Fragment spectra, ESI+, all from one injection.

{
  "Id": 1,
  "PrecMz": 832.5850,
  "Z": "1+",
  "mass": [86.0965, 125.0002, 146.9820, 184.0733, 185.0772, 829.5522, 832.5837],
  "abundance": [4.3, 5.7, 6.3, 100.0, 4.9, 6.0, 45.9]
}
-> C48H83NO8P+; most likely C48H82NO8P as [M+H]+. No structure assigned. Class: Glycerophospholipids. Estimated probability 0.98. tR 10.8 min.
Peak assignments: 86.0965: C5H12N+; 125.0002: C2H6O4P+; 184.0733: C5H15NO4P+; 832.5837: precursor

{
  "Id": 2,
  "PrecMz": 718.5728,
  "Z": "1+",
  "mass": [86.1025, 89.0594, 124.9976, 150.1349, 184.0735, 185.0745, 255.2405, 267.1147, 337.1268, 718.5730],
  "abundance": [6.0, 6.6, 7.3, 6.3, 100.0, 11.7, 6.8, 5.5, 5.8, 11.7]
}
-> Level 3: PC O-32:1 | C40H80NO7P | [M+H]+. tR 9.9 min.
Peak assignments: 184.0735: C5H15NO4P+; 267.1147: C14H20O3P+; 718.5730: precursor

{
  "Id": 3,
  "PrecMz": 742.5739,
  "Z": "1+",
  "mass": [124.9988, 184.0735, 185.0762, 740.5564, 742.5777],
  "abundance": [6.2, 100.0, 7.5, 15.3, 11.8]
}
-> Lipid: PC O-34:3 (C42H80NO7P, [M+H]+). Sum composition; the individual chains are not resolved. tR 10.2 min.
Peak assignments: 184.0735: C5H15NO4P+; 742.5777: precursor

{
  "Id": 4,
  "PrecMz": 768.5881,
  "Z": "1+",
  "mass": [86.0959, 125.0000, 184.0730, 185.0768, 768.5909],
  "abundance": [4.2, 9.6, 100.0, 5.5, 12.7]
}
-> ether phosphatidylcholine; PC O-36:4; C44H82NO7P; [M+H]+. Only the total of carbons and double bonds is known. tR 9.6 min.
Peak assignments: 86.0959: C5H12N+; 125.0000: C2H6O4P+; 184.0730: C5H15NO4P+; 768.5909: precursor

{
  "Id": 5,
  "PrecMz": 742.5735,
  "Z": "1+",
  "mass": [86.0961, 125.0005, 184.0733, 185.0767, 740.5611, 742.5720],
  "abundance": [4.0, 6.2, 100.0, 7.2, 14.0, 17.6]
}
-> Level 3: PC O-34:3 | C42H80NO7P | [M+H]+. tR 10.1 min.
Peak assignments: 86.0961: C5H12N+; 125.0005: C2H6O4P+; 184.0733: C5H15NO4P+; 742.5720: precursor

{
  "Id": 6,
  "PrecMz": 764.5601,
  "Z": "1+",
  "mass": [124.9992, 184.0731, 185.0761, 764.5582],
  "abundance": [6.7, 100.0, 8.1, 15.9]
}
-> Lipid: PC O-36:6 (C44H78NO7P, [M+H]+). tR 10.3 min.
Peak assignments: 124.9992: C2H6O4P+; 184.0731: C5H15NO4P+; 764.5582: precursor

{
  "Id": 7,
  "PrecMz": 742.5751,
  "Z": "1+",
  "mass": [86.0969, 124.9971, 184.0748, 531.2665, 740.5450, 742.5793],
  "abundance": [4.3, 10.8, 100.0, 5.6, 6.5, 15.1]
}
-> ether phosphatidylcholine; PC O-34:3; C42H80NO7P; [M+H]+. tR 9.6 min.
Peak assignments: 86.0969: C5H12N+; 184.0748: C12H10NO+; 742.5793: precursor

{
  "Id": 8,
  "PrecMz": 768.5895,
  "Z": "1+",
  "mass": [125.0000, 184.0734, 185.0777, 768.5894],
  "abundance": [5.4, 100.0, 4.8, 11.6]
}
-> Lipid: PC O-36:4 (C44H82NO7P, [M+H]+). Sum composition; the individual chains are not resolved. tR 9.6 min.
Peak assignments: 125.0000: C2H6O4P+; 184.0734: C5H15NO4P+; 768.5894: precursor

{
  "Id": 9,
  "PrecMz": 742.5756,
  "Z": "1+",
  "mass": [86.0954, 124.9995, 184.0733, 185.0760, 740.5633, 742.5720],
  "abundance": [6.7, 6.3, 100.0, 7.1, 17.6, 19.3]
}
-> ether phosphatidylcholine; PC O-34:3; C42H80NO7P; [M+H]+. Sum composition; the individual chains are not resolved. tR 10.1 min.
Peak assignments: 86.0954: C5H12N+; 124.9995: C2H6O4P+; 184.0733: C5H15NO4P+; 742.5720: precursor

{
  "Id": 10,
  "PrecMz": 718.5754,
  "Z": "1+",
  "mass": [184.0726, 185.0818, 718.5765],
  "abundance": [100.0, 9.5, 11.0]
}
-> [M+H]+ of PC O-32:1, C40H80NO7P (rule-based lipid annotation). tR 10.1 min.
Peak assignments: 184.0726: C5H15NO4P+; 185.0818: C9H13O4+; 718.5765: precursor

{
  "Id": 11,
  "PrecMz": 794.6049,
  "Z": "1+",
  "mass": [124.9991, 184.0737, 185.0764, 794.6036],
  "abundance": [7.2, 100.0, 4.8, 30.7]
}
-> ether phosphatidylcholine; PC O-38:5; C46H84NO7P; [M+H]+. tR 9.9 min.
Peak assignments: 124.9991: C2H6O4P+; 184.0737: C5H15NO4P+; 794.6036: precursor

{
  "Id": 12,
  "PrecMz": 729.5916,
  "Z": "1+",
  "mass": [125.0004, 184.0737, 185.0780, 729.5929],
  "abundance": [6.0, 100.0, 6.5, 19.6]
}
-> [M+H]+ of SM 36:2;O2, C41H81N2O6P (rule-based lipid annotation). tR 9.7 min.
Peak assignments: 125.0004: C2H6O4P+; 184.0737: C5H15NO4P+; 729.5929: precursor

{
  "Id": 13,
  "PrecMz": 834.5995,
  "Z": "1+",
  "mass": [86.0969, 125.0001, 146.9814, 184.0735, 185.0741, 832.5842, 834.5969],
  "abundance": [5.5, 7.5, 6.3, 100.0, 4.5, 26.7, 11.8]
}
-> Lipid PC 40:6 (C48H84NO8P, [M+H]+); chains and positions are not fixed. Estimated probability 0.94. tR 10.5 min.
Peak assignments: 86.0969: C5H12N+; 125.0001: C2H6O4P+; 184.0735: C5H15NO4P+; 834.5969: precursor

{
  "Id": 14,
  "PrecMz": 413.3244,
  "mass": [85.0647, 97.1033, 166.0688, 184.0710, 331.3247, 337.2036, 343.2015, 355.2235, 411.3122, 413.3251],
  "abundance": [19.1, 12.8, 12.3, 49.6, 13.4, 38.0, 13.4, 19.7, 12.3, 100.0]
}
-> Unknown. tR 10.0 min.

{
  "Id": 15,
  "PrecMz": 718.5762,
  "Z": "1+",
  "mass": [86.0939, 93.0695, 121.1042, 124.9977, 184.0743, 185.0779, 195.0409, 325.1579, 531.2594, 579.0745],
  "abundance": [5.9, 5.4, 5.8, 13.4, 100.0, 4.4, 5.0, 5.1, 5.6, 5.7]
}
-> Level 3: PC O-32:1 | C40H80NO7P | [M+H]+. tR 9.8 min.
Peak assignments: 93.0695: C7H9+; 184.0743: C5H15NO4P+; 195.0409: C6H12O5P+

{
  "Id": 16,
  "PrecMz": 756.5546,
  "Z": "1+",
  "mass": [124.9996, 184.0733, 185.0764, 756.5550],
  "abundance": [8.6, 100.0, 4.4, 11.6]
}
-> phosphatidylcholine; PC 34:3; C42H78NO8P; [M+H]+. Only the total of carbons and double bonds is known. tR 10.0 min.
Peak assignments: 124.9996: C2H6O4P+; 184.0733: C5H15NO4P+; 756.5550: precursor

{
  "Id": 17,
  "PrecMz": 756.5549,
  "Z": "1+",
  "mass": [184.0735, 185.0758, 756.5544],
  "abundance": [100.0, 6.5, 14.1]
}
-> C42H79NO8P+; most likely C42H78NO8P as [M+H]+. No structure assigned. Estimated probability 0.98. tR 9.9 min.
Peak assignments: 184.0735: C5H15NO4P+; 756.5544: precursor

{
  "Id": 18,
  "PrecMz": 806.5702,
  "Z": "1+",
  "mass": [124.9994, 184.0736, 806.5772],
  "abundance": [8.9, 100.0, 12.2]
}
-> C46H81NO8P+; most likely C46H80NO8P as [M+H]+. No structure assigned. Estimated probability 0.92. tR 9.6 min.
Peak assignments: 124.9994: C2H6O4P+; 184.0736: C5H15NO4P+; 806.5772: precursor

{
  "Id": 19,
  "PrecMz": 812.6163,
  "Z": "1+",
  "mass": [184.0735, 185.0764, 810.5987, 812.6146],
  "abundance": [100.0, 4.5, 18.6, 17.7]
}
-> [M+H]+ of PC 38:3, C46H86NO8P (rule-based lipid annotation). Sum composition; the individual chains are not resolved. tR 9.7 min.
Peak assignments: 184.0735: C5H15NO4P+; 812.6146: precursor

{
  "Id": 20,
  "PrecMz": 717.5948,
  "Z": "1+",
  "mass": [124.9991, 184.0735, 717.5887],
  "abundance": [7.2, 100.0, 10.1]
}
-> sphingomyelin; SM 35:1;O2; C40H81N2O6P; [M+H]+. tR 10.7 min.
Peak assignments: 184.0735: C5H15NO4P+; 717.5887: precursor

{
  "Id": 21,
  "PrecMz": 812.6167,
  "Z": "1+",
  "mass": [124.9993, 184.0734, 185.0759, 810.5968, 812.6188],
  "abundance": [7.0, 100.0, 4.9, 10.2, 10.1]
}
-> Fragments are those of a phosphatidylcholine. Mass fits PC 38:3, C46H86NO8P, as [M+H]+. Sum composition; the individual chains are not resolved. tR 9.7 min.
Peak assignments: 124.9993: C2H6O4P+; 184.0734: C5H15NO4P+; 812.6188: precursor

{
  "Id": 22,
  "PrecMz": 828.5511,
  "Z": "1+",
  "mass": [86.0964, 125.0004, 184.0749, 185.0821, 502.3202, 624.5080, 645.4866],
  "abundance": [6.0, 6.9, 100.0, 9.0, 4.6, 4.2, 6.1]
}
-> Ion formula C46H80NNaO8P+; adduct and structure open. Another ion of the same compound would help confirm this. Estimated probability 0.96. tR 9.9 min.
Peak assignments: 86.0964: C5H12N+; 184.0749: C12H10NO+

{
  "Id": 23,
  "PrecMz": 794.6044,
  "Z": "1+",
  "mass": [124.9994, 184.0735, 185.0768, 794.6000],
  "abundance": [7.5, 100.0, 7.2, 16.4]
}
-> Lipid: PC O-38:5 (C46H84NO7P, [M+H]+). tR 10.4 min.
Peak assignments: 124.9994: C2H6O4P+; 184.0735: C5H15NO4P+; 794.6000: precursor

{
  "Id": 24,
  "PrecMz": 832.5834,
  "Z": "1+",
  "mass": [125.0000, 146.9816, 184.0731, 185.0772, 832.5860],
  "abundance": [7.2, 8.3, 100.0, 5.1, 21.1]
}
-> C48H83NO8P+; most likely C48H82NO8P as [M+H]+. No structure assigned. Estimated probability 0.98. tR 10.8 min.
Peak assignments: 125.0000: C2H6O4P+; 184.0731: C5H15NO4P+; 832.5860: precursor

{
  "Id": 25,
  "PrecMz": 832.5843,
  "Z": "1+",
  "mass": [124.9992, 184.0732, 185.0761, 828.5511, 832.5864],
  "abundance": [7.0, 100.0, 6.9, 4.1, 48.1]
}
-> C48H83NO8P+; most likely C48H82NO8P as [M+H]+. No structure assigned. Class: Glycerophospholipids. Estimated probability 0.98. tR 10.9 min.
Peak assignments: 124.9992: C2H6O4P+; 184.0732: C5H15NO4P+; 832.5864: precursor

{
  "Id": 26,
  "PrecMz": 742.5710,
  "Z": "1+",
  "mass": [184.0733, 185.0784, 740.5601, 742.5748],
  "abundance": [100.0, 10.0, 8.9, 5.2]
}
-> ether phosphatidylcholine; PC O-34:3; C42H80NO7P; [M+H]+. tR 9.6 min.
Peak assignments: 184.0733: C5H15NO4P+; 742.5748: precursor

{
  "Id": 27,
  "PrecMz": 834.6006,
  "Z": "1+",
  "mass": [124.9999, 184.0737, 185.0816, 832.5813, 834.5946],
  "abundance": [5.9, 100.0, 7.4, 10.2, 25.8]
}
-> Fragments are those of a phosphatidylcholine. Mass fits PC 40:6, C48H84NO8P, as [M+H]+. tR 10.0 min.
Peak assignments: 124.9999: C2H6O4P+; 184.0737: C5H15NO4P+; 185.0816: C9H13O4+; 834.5946: precursor

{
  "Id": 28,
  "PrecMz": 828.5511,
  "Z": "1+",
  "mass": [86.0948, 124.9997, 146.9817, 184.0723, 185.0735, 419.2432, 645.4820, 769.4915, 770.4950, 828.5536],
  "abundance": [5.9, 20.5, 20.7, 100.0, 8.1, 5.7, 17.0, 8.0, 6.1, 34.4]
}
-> Ion formula C46H80NNaO8P+; adduct and structure open. Another ion of the same compound would help confirm this. Estimated probability 0.94. tR 10.0 min.
Peak assignments: 146.9817: C2H5NaO4P+; 828.5536: precursor

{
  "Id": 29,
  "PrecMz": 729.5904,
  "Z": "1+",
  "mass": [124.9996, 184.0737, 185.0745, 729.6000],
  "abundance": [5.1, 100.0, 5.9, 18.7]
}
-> Lipid: SM 36:2;O2 (C41H81N2O6P, [M+H]+). tR 9.8 min.
Peak assignments: 124.9996: C2H6O4P+; 184.0737: C5H15NO4P+

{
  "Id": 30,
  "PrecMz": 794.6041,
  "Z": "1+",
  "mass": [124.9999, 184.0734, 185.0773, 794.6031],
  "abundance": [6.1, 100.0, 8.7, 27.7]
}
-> Level 3: PC O-38:5 | C46H84NO7P | [M+H]+. tR 9.8 min.
Peak assignments: 124.9999: C2H6O4P+; 184.0734: C5H15NO4P+; 794.6031: precursor

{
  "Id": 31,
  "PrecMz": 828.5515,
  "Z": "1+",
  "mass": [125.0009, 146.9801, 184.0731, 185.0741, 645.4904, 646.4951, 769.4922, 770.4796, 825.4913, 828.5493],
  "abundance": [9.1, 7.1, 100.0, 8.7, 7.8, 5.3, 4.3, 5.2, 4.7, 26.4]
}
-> Ion formula C46H80NNaO8P+; adduct and structure open. Class: Glycerophospholipids. Another ion of the same compound would help confirm this. Estimated probability 0.97. tR 10.0 min.
Peak assignments: 645.4904: C43H65O4+; 828.5493: precursor

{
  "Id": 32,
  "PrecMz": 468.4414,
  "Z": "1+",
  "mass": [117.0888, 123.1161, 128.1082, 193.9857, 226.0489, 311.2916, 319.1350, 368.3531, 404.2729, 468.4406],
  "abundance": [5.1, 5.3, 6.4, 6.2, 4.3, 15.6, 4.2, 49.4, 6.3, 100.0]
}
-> Ion formula C29H58NO3+; adduct and structure open. Estimated probability 0.92. tR 9.6 min.
Peak assignments: 123.1161: C9H15+; 368.3531: C23H46NO2+; 468.4406: precursor
Structure candidates for C29H57NO3 [M+H]+, most likely first: CCCCCCCCCCCCCCCCCC(=O)OCCN1C(C)(C)CC(O)CC1(C)C, p=14%; something else, p=86%

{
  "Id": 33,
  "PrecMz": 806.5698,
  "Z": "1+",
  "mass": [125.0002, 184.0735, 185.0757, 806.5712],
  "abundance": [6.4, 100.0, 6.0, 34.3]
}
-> Level 3: PC 38:6 | C46H80NO8P | [M+H]+. tR 9.9 min.
Peak assignments: 125.0002: C2H6O4P+; 184.0735: C5H15NO4P+; 806.5712: precursor

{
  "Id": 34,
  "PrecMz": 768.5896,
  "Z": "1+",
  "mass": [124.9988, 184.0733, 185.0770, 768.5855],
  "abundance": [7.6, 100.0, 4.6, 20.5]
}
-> Level 3: PC O-36:4 | C44H82NO7P | [M+H]+. Only the total of carbons and double bonds is known. tR 9.7 min.
Peak assignments: 124.9988: C2H6O4P+; 184.0733: C5H15NO4P+; 768.5855: precursor

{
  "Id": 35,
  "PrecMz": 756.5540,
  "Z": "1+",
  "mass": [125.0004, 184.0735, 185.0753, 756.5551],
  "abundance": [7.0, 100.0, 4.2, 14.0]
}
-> [M+H]+ of PC 34:3, C42H78NO8P (rule-based lipid annotation). Sum composition; the individual chains are not resolved. tR 10.0 min.
Peak assignments: 125.0004: C2H6O4P+; 184.0735: C5H15NO4P+; 756.5551: precursor

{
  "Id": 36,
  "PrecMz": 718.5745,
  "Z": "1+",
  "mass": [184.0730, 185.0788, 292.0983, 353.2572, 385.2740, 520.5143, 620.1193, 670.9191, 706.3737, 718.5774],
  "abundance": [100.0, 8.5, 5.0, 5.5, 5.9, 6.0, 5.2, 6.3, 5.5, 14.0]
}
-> Lipid: PC O-32:1 (C40H80NO7P, [M+H]+). tR 9.7 min.
Peak assignments: 184.0730: C5H15NO4P+; 385.2740: C25H37O3+; 718.5774: precursor

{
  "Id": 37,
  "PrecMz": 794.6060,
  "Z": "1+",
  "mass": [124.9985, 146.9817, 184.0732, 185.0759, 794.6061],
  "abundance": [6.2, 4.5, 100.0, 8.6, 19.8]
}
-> C46H85NO7P+; most likely C46H84NO7P as [M+H]+. No structure assigned. Estimated probability 0.96. tR 9.9 min.
Peak assignments: 184.0732: C5H15NO4P+; 794.6061: precursor

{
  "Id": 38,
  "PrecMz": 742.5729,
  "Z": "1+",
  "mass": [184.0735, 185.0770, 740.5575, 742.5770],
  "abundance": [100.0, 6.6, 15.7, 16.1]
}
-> Lipid: PC O-34:3 (C42H80NO7P, [M+H]+). Sum composition; the individual chains are not resolved. tR 10.1 min.
Peak assignments: 184.0735: C5H15NO4P+; 742.5770: precursor

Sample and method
Instrument: maXis 4G
Study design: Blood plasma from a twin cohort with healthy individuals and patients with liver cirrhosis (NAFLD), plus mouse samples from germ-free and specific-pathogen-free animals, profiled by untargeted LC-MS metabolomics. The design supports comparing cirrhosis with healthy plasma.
Run details: run type: blank
Project: Nobel twin study blood plasma
